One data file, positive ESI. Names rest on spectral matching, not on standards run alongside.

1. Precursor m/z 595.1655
325.070 -- 77 = C18H13O6+ / 337.070 -- 41 = C19H13O6+
355.081 -- 38 = C19H15O7+ / 379.081 -- 88
391.081 -- 38 / 403.081 -- 34
409.092 -- 68 / 421.091 -- 44
427.102 -- 63 = C22H19O9+ / 439.102 -- 54
457.113 -- 100 = C23H21O10+ / 481.113 -- 42 = C25H21O10+
523.123 -- 30 = C27H23O11+ / 541.134 -- 29 = C27H25O12+
Putatively Vicenin 2 (C27H30O15, [M+H]+): O=c1cc(-c2ccc(O)cc2)oc2c(C3OC(CO)C(O)C(O)C3O)c(O)c(C3OC(CO)C(O)C(O)C3O)c(O)c12. Retention time: 3.8 min.

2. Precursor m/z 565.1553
325.070 -- 48 = C18H13O6+ / 337.070 -- 29 = C19H13O6+
349.070 -- 33 / 379.081 -- 94
391.081 -- 59 / 397.091 -- 42 = C21H17O8+
409.091 -- 99 / 427.102 -- 100 = C22H19O9+
433.092 -- 24 = C24H17O8+ / 451.102 -- 26 = C24H19O9+
481.113 -- 42 = C25H21O10+ / 493.113 -- 28 = C26H21O10+
511.123 -- 56 = C26H23O11+ / 529.134 -- 32 = C26H25O12+
[M+H]+ of Isoschaftoside (C26H28O14); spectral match. O=c1cc(-c2ccc(O)cc2)oc2c(C3OC(CO)C(O)C(O)C3O)c(O)c(C3OCC(O)C(O)C3O)c(O)c12. Belongs to Phenylpropanoids and polyketides / Flavonoids. Retention time: 3.9 min.

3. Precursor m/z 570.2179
145.065 -- 14 = C10H9O+ / 155.070 -- 38 = C8H11O3+
157.065 -- 35 = C11H9O+ / 167.070 -- 61 = C9H11O3+
171.045 -- 9 = C11H7O2+ / 189.054 -- 33 = C11H9O3+
201.054 -- 100 = C12H9O3+ / 217.086 -- 8 = C13H13O3+
219.065 -- 48 = C12H11O4+ / 305.081 -- 8 = C19H13O4+
323.092 -- 12 / 337.107 -- 11
355.117 -- 39 / 373.128 -- 9 = C20H21O7+
C26H36NO13+; most likely C26H32O13 as [M+NH4]+. No structure assigned. Likely class: Lignan glycosides. Estimated probability 0.99. Retention time: 3.8 min.
Candidates for C26H32O13 [M+NH4]+, with the chance of each: COc1cc(C(OC2OC(CO)C(O)C(O)C2O)C2COC(=O)C2C(O)c2ccc(O)cc2)cc(OC)c1O: 0.13; other: 0.87

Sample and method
Source: Calathea
MS platform: Orbitrap Fusion
Study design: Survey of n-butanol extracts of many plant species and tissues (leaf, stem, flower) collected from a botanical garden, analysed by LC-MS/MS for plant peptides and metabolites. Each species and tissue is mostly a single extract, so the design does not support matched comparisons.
Setting: botanical garden, adult live plants
Material: leaf
Dataset: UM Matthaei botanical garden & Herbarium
